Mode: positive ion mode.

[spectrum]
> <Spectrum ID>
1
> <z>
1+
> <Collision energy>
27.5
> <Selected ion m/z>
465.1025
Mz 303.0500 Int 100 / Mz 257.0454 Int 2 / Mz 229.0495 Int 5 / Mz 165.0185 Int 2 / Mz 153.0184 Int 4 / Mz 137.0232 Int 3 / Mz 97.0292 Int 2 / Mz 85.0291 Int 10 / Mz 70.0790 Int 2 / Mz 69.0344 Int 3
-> Losses: C6H10O5 (an anhydrohexose) to 303.0500. Diagnostic: 153.0184 flavonoid A-ring RDA ion (1,3A+). Putatively Hyperoside (C21H20O12, [M+H]+): O=c1c(OC2OC(CO)C(O)C(O)C2O)c(-c2ccc(O)c(O)c2)oc2cc(O)cc(O)c12 The spectrum does not separate it from Isoquercitroside (O=c1c(OC2OC(C(O)CO)C(O)C2O)c(-c2ccc(O)c(O)c2)oc2cc(O)cc(O)c12). Class: Flavonoids.

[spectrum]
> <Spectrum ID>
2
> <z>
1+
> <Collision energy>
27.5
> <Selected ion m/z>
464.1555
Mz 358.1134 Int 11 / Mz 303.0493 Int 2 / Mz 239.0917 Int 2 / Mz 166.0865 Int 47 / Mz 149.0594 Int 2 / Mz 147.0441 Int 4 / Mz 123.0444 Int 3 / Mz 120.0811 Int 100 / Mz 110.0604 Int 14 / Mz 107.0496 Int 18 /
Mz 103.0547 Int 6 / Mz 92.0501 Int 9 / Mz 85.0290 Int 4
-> Fragment formulas: 358.1134 C15H20NO9+, 166.0865 C9H12NO2+, 120.0811 C8H10N+, 110.0604 C6H8NO+, 107.0496 C7H7O+, 92.0501 C6H6N+. The ion is C22H26NO10+. Likely class: Carboxylic acids and derivatives. Estimated probability 0.98.

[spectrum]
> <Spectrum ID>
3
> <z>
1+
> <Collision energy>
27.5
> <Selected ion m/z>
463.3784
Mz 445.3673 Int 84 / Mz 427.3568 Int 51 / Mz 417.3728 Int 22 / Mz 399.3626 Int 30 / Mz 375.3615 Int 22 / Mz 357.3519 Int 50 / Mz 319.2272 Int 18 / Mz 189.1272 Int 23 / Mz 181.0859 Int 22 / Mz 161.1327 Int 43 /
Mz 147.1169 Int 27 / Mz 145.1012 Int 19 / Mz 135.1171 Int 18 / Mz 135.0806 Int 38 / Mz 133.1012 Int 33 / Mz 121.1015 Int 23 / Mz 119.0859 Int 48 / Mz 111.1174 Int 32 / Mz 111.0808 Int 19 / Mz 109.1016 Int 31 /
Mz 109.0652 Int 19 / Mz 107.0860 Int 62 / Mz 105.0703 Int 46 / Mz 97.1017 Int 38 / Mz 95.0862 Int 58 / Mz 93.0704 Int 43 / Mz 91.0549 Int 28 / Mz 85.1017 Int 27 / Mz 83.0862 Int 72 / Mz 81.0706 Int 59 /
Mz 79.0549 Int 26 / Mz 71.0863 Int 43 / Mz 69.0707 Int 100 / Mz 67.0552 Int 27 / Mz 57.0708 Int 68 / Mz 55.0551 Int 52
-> The ion is C29H51O4+. Estimated probability 1.00.
Ranked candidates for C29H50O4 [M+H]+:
  0.11 Alpha-Tocospiro A, CC(=O)C1(O)C(C)=C(C)C(=O)C12CCC(C)(CCCC(C)CCCC(C)CCCC(C)C)O2
  0.07 CC1=C2CCC(C)(CCCC(C)CCCC(C)CCCC(C)C)OC23OC3(C)C(C)(O)C1=O
  0.04 CC1=C(CCC(C)(O)CCCC(C)CCCC(C)CCCC(C)C)C(=O)C2(C)OC2(C)C1=O
  0.04 CC1=C(C)C(=O)C2(CCC(C)(O)CCCC(C)CCCC(C)CCCC(C)C)OC2(C)C1=O
  0.74 other

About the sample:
Species named by the depositors: Bletilla striata
Acquired on: Q Exactive
Title: Reference metabolome of Bletilla striata, several tissues, redundant spectra removed
